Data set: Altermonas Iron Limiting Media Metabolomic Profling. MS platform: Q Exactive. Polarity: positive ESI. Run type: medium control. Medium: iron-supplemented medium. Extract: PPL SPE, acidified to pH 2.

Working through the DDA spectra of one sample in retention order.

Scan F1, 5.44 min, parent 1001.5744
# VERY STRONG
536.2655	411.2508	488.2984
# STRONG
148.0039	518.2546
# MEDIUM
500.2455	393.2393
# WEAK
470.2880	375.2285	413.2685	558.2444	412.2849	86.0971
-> Not annotated.

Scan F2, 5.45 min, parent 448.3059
# VERY STRONG
412.2847 [C26H38NO3+]	337.2526 [C24H33O+]
# STRONG
319.2421 [C24H31+]	209.1325 [C16H17+]	227.1432 [C16H19O+]	76.0400 [C2H6NO2+]	213.1639 [C16H21+]	158.0812 [C7H12NO3+]	430.2956 [C26H40NO4+]	120.0810 [C8H10N+]
# MEDIUM
199.1483 [C15H19+]	227.1786	211.1481 [C16H19+]	156.1384 [C9H18NO+]	159.1169 [C12H15+]	86.0970 [C5H12N+]	225.1641 [C17H21+]	185.1328 [C14H17+]	116.0710 [C5H10NO2+]	107.0859 [C8H11+]	241.1951 [C18H25+]	105.0703 [C8H9+]	265.1548	145.1012 [C11H13+]	184.1330 [C10H18NO2+]	223.1482 [C17H19+]	183.1169 [C14H15+]	157.1010 [C12H13+]
-> Composition C26H42NO5+; not identified further. Estimated probability 1.00.

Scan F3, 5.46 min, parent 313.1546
# VERY STRONG
172.0756 [C11H10NO+]	267.1491 [C17H19N2O+]	200.0706 [C12H10NO2+]
# STRONG
313.1545 [C18H21N2O3+ precursor]	154.0650 [C11H8N+]
# MEDIUM
86.0970 [C5H12N+]
# WEAK
186.0915	181.0759
-> Ion C18H21N2O3+, likely [M+H]+ of C18H20N2O3; structure open. Estimated probability 1.00.

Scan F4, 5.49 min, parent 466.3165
# VERY STRONG
412.2846 [C26H38NO3+]	337.2525 [C24H33O+]
# STRONG
319.2419 [C24H31+]	209.1325 [C16H17+]	430.2953 [C26H40NO4+]	227.1432 [C16H19O+]	76.0400 [C2H6NO2+]
# MEDIUM
213.1637 [C16H21+]	158.0812 [C7H12NO3+ (piece *C(C)CCC(=O)NCC(=O)O)]	199.1482 [C15H19+]	227.1785	159.1169 [C12H15+]	211.1480 [C16H19+]	225.1637 [C17H21+]	241.1951 [C18H25+]	223.1481 [C17H19+]	107.0858 [C8H11+]	185.1325 [C14H17+]	145.1012 [C11H13+]	157.1011 [C12H13+]	295.2420	133.1012 [C10H13+]
# WEAK
171.1169 [C13H15+]	147.1168 [C11H15+]	183.1168 [C14H15+]	95.0859 [C7H11+]	119.0857 [C9H11+]	229.1588
-> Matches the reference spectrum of glycocholic acid. Formula C26H43NO6, ion [M+H]+, structure CC(CCC(=O)NCC(=O)O)C1CCC2C3C(O)CC4CC(O)CCC4(C)C3CC(O)C12C.

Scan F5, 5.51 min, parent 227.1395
# VERY STRONG
227.1391 [C11H19N2O3+ precursor]	86.0970 [C5H12N+]
# STRONG
86.0606 [C4H8NO+]
# MEDIUM
182.1539	114.0916 [C6H12NO+]	181.1334 [C10H17N2O+]	114.0552 [C5H8NO2+]	154.1590	199.1805	199.1441 [C10H19N2O2+]	153.1386 [C9H17N2+]
# WEAK
186.1490	209.1290	154.1228	100.0761	136.1121
-> Composition C11H19N2O3+; not identified further. Estimated probability 1.00.

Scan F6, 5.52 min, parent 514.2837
# VERY STRONG
335.2369 [C24H31O+]	478.2625 [C26H40NO5S+]
# STRONG
353.2476 [C24H33O2+]	460.2516 [C26H38NO4S+]	317.2264 [C24H29+]	496.2730 [C26H42NO6S+]	126.0221 [C2H8NO3S+]	227.1432 [C16H19O+]	307.2421 [C23H31+]	235.1481 [C18H19+]	253.1587 [C18H21O+]
# MEDIUM
209.1325 [C16H17+]	243.1379 [C16H19O2+]	199.1480 [C15H19+]	208.0639 [C7H14NO4S+]	371.2582 [C24H35O3+]	225.1636 [C17H21+]	197.1326 [C15H17+]	213.1636 [C16H21+]	145.1013 [C11H13+]	183.1169 [C14H15+]	157.1014 [C12H13+]	378.1727	211.1481 [C16H19+]	223.1481 [C17H19+]	245.1536 [C16H21O2+]	185.1324 [C14H17+]	159.1169 [C12H15+]
-> Composition C26H44NO7S+; not identified further. Estimated probability 1.00.

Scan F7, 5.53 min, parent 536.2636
# VERY STRONG
148.0040 [C2H7NNaO3S+]	411.2511 [C24H36NaO4+]	536.2648 [C26H43NNaO7S+ precursor]
# STRONG
518.2553	500.2442	86.0971
# MEDIUM
393.2406	120.0812	306.0757	375.2291
# WEAK
405.1449	87.1004	377.2099
-> C26H43NO7S, [M+Na]+: CC(CCC(=O)NCCS(=O)(=O)O)C1CCC2C3C(O)CC4CC(=O)CCC4(C)C3CC(O)C12C or an isomer (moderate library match).

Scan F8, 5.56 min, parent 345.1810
# VERY STRONG
152.1071 [C9H14NO+]	186.0915 [C12H12NO+]
# STRONG
86.0970 [C5H12N+]
# MEDIUM
120.0810 [C8H10N+]	345.1807 [C19H25N2O4+ precursor]	180.1020 [C10H14NO2+]	86.0606 [C4H8NO+]	299.1751 [C18H23N2O2+]	232.0970 [C13H14NO3+]	96.0449 [C5H6NO+]	166.0863 [C9H12NO2+]	200.1073 [C13H14NO+]
# WEAK
154.1227	136.1122	176.0707	98.0605	228.0656	188.1074	184.0755	214.0863	214.0504	226.2165	95.0496
-> Composition C19H25N2O4+; not identified further. Likely class: Carboxylic acids and derivatives. Estimated probability 0.90.

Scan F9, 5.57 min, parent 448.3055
# VERY STRONG
353.2474 [C24H33O2+]	335.2367 [C24H31O+]
# STRONG
371.2581 [C24H35O3+]	412.2846 [C26H38NO3+]	271.1692 [C18H23O2+]	317.2263 [C24H29+]	337.2525 [C24H33O+]	235.1481 [C18H19+]	349.1733	253.1587	209.1326 [C16H17+]	245.1535 [C16H21O2+]	227.1431 [C16H19O+]	389.2686 [C24H37O4+]
# MEDIUM
319.2420 [C24H31+]	199.1482 [C15H19+]	297.1847	225.1637 [C17H21+]	76.0399 [C2H6NO2+]	143.0856 [C11H11+]	213.1639 [C16H21+]	157.1012 [C12H13+]	95.0859 [C7H11+]	145.1013 [C11H13+]	211.1481 [C16H19+]	185.1326 [C14H17+]	430.2970 [C26H40NO4+]	159.1167 [C12H15+]
-> Tentative composition C26H42NO5+. Likely class: Steroids and steroid derivatives. Estimated probability 0.79.

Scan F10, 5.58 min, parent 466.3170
# VERY STRONG
412.2847 [C26H38NO3+]	337.2526 [C24H33O+]
# STRONG
319.2420 [C24H31+]	209.1325 [C16H17+]	430.2954 [C26H40NO4+]	227.1432 [C16H19O+]	76.0400 [C2H6NO2+]
# MEDIUM
158.0812 [C7H12NO3+ (piece *C(C)CCC(=O)NCC(=O)O)]	213.1638 [C16H21+]	199.1482 [C15H19+]	227.1785	159.1169 [C12H15+]	241.1951 [C18H25+]	211.1483 [C16H19+]	225.1638 [C17H21+]	107.0859 [C8H11+]	157.1013 [C12H13+]	223.1481 [C17H19+]	171.1167 [C13H15+]	145.1012 [C11H13+]	147.1168 [C11H15+]	295.2423	119.0858 [C9H11+]	237.1639 [C18H21+]
# WEAK
185.1325 [C14H17+]	105.0702 [C8H9+]	133.1013 [C10H13+]	241.1587 [C17H21O+]
-> C26H43NO6, seen as [M+H]+. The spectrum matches glycocholic acid, CC(CCC(=O)NCC(=O)O)C1CCC2C3C(O)CC4CC(O)CCC4(C)C3CC(O)C12C (MSI level 2).

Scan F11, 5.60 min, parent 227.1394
# VERY STRONG
86.0970 [C5H12N+]	227.1392 [C11H19N2O3+ precursor]
# STRONG
86.0606 [C4H8NO+]
# MEDIUM
182.1539	209.1537	181.1334 [C10H17N2O+]	114.0916 [C6H12NO+]	114.0552 [C5H8NO2+]	154.1590	199.1806	153.1386 [C9H17N2+]	199.1441 [C10H19N2O2+]
# WEAK
209.1291	154.1228	153.0910	100.0761	136.1121
-> Composition C11H19N2O3+; not identified further. Likely class: Carboxylic acids and derivatives. Estimated probability 1.00.

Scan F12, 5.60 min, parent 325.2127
# VERY STRONG
166.1227 [C10H16NO+]
# STRONG
325.2122 [C17H29N2O4+ precursor]	168.1383 [C10H18NO+]	86.0970 [C5H12N+]
# MEDIUM
194.1176 [C11H16NO2+]	226.1438 [C12H20NO3+]	212.1282 [C11H18NO3+]	180.1383 [C11H18NO+]	110.0604 [C6H8NO+]	184.1333 [C10H18NO2+]	163.0728	138.1277 [C9H16N+]	279.2059 [C16H27N2O2+]	112.0760 [C6H10NO+]
# WEAK
98.0604	198.1491	279.1512	114.0916	124.0759	100.0761	170.0811	132.1020	156.0656	128.0707	193.1338
-> Composition C17H29N2O4+; not identified further. Estimated probability 0.99.

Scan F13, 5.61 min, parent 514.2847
# VERY STRONG
335.2370 [C24H31O+]	478.2625 [C26H40NO5S+]
# STRONG
460.2516 [C26H38NO4S+]	317.2264 [C24H29+]	353.2476 [C24H33O2+]	126.0222 [C2H8NO3S+]	496.2731 [C26H42NO6S+]	227.1431 [C16H19O+]	253.1587 [C18H21O+]	235.1481 [C18H19+]
# MEDIUM
209.1326 [C16H17+]	199.1483 [C15H19+]	307.2419 [C23H31+]	208.0638 [C7H14NO4S+]	197.1328 [C15H17+]	183.1171 [C14H15+]	378.1740	225.1636 [C17H21+]	243.1381 [C16H19O2+]	157.1014 [C12H13+]	86.0970 [C5H12N+]	211.1483 [C16H19+]	371.2578 [C24H35O3+]	145.1013 [C11H13+]	223.1485 [C17H19+]	249.1640 [C19H21+]	185.1326 [C14H17+]	261.1639 [C20H21+]
-> Composition C26H44NO7S+; not identified further. Estimated probability 1.00.

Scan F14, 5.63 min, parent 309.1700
# VERY STRONG
235.0965 [C13H15O4+]
# STRONG
291.1590 [C17H23O4+]	245.1535 [C16H21O2+]	189.0910 [C12H13O2+]	191.1067 [C12H15O2+]	309.1692 [C17H25O5+ precursor]	163.1117 [C11H15O+]
# MEDIUM
263.1635 [C16H23O3+]	169.0860 [C9H13O3+]	231.1379 [C15H19O2+]	273.1485 [C17H21O3+]	205.1223 [C13H17O2+]	203.1431 [C14H19O+]	165.0909 [C10H13O2+]	137.0961 [C9H13O+]	207.1012 [C12H15O3+]	217.0859	161.0961 [C11H13O+]	233.1173 [C14H17O3+]	221.1536 [C14H21O2+]	149.0233 [C8H5O3+]	163.0739	193.0857 [C11H13O3+]	147.0804 [C10H11O+]	123.0807 [C8H11O+]	175.0755 [C11H11O2+]	217.1589 [C15H21O+]	109.0651 [C7H9O+]
-> Composition C17H25O5+; not identified further. Estimated probability 1.00.

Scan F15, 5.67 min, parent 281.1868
# VERY STRONG
281.1861 [C15H25N2O3+ precursor]	167.1179 [C9H15N2O+]
# STRONG
237.1961 [C14H25N2O+]	181.1336 [C10H17N2O+]	235.1810 [C14H23N2O+]	263.1763 [C15H23N2O2+]
# MEDIUM
125.0711 [C6H9N2O+]	166.1101 [C9H14N2O+•]	207.1857 [C13H23N2+]
# WEAK
151.0866 [C8H11N2O+]	152.0945	97.0765	207.1015
-> Composition C15H25N2O3+; not identified further. Estimated probability 0.99.

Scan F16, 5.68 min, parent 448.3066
# VERY STRONG
430.2955 [C26H40NO4+]	337.2527 [C24H33O+]	412.2847 [C26H38NO3+]	76.0400 [C2H6NO2+]	355.2632 [C24H35O2+]
# STRONG
319.2419 [C24H31+]	159.1169 [C12H15+]	353.2478 [C24H33O2+]	86.0970 [C5H12N+]	211.1482 [C16H19+]	209.1326 [C16H17+]
# MEDIUM
227.1432 [C16H19O+]	335.2372 [C24H31O+]	199.1483 [C15H19+]	161.1326 [C12H17+]	213.1638 [C16H21+]	158.0814 [C7H12NO3+]	237.1640 [C18H21+]	255.1730	95.0861 [C7H11+]	371.2577 [C24H35O3+]	223.1482 [C17H19+]	145.1013 [C11H13+]	185.1325 [C14H17+]	229.1585 [C16H21O+]	120.0809 [C8H10N+]	225.1636 [C17H21+]	157.1013 [C12H13+]
-> Composition C26H42NO5+; not identified further. Estimated probability 1.00.

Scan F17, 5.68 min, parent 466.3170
# VERY STRONG
412.2847 [C26H38NO3+]	337.2526 [C24H33O+]
# STRONG
319.2420 [C24H31+]	209.1325 [C16H17+]	430.2952 [C26H40NO4+]	227.1432 [C16H19O+]
# MEDIUM
213.1638 [C16H21+]	158.0812 [C7H12NO3+ (piece *C(C)CCC(=O)NCC(=O)O)]	76.0400 [C2H6NO2+]	199.1481 [C15H19+]	227.1785	159.1169 [C12H15+]	211.1481 [C16H19+]	225.1637 [C17H21+]	241.1951 [C18H25+]	185.1324 [C14H17+]	107.0858 [C8H11+]	223.1488 [C17H19+]	157.1013 [C12H13+]	145.1012 [C11H13+]	229.1587	295.2419
# WEAK
171.1167 [C13H15+]	105.0703 [C8H9+]	95.0860 [C7H11+]	133.1012 [C10H13+]	147.1169 [C11H15+]	293.2264
-> C26H43NO6, seen as [M+H]+. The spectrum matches glycocholic acid, C(CC(C)C1CCC2C3C(O)CC4CC(O)CCC4(C)C3CC(O)C12C)C(=O)NCC(=O)O (MSI level 2).

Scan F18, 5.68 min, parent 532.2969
# VERY STRONG
460.2517 [C26H38NO4S+]	335.2369 [C24H31O+]	478.2623 [C26H40NO5S+]
# STRONG
126.0221 [C2H8NO3S+]	317.2264 [C24H29+]	353.2472 [C24H33O2+]	208.0638 [C7H14NO4S+]	209.1324 [C16H17+]
# MEDIUM
235.1479 [C18H19+]	227.1431 [C16H19O+]	253.1586 [C18H21O+]	86.0970	157.1013 [C12H13+]	211.1483 [C16H19+]	225.1639 [C17H21+]	197.1320 [C15H17+]	199.1484 [C15H19+]	496.2748 [C26H42NO6S+]	223.1479 [C17H19+]	378.1743	159.1170 [C12H15+]	479.2649	183.1166 [C14H15+]	136.0759	307.2421	336.2401	277.1400	131.0860
-> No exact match. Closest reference: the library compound, CC(CCC(=O)NCCS(=O)(=O)O)C1CCC2C3C(O)CC4CC(=O)CCC4(C)C3CC(O)C12C ([M+H]+ 514.2833), shifted by +18.0106 (+H2O). That gives C26H46NO8S+. Likely change: water added: a hydrated form, or a less dehydrated ion of the same compound. Treat the relationship as a lead only.

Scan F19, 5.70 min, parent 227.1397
# VERY STRONG
227.1392 [C11H19N2O3+ precursor]	86.0970 [C5H12N+]
# STRONG
86.0606 [C4H8NO+]
# MEDIUM
182.1540	181.1335 [C10H17N2O+]	114.0916 [C6H12NO+]	114.0553 [C5H8NO2+]	154.1590	199.1805	153.1386 [C9H17N2+]	199.1441 [C10H19N2O2+]
# WEAK
209.1286	154.1228	100.0761	136.1121	209.1536
-> Composition C11H19N2O3+; not identified further. Likely class: Carboxylic acids and derivatives. Estimated probability 1.00.

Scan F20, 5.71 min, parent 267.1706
# VERY STRONG
267.1702 [C14H23N2O3+ precursor]	223.1805 [C13H23N2O+]	153.1022 [C8H13N2O+]
# STRONG
221.1649 [C13H21N2O+]
# MEDIUM
152.0944 [C8H12N2O+•]	249.1599 [C14H21N2O2+]	83.0609 [C4H7N2+]	193.1698 [C12H21N2+]	153.1380 [C9H17N2+]
# WEAK
208.1571
-> Composition C14H23N2O3+; not identified further. Estimated probability 0.99.

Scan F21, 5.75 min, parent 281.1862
# VERY STRONG
281.1859 [C15H25N2O3+ precursor]	237.1960 [C14H25N2O+]	167.1179 [C9H15N2O+]
# STRONG
122.0966 [C8H12N+]	235.1805 [C14H23N2O+]	125.0711 [C6H9N2O+]
# MEDIUM
181.1335 [C10H17N2O+]	263.1756 [C15H23N2O2+]	195.1493 [C11H19N2O+]	166.1101	136.1121 [C9H14N+]	194.1414
# WEAK
151.0865	207.1853	80.0501	97.0765
-> Composition C15H25N2O3+; not identified further. Estimated probability 0.99.

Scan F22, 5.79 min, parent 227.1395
# VERY STRONG
227.1392 [C11H19N2O3+ precursor]	86.0970 [C5H12N+]
# STRONG
86.0606 [C4H8NO+]
# MEDIUM
182.1540	181.1335 [C10H17N2O+]	114.0916 [C6H12NO+]	114.0553 [C5H8NO2+]	154.1590	199.1806	153.1387 [C9H17N2+]	199.1441 [C10H19N2O2+]
# WEAK
209.1286	154.1228	136.1122	100.0761
-> Composition C11H19N2O3+; not identified further. Likely class: Carboxylic acids and derivatives. Estimated probability 1.00.
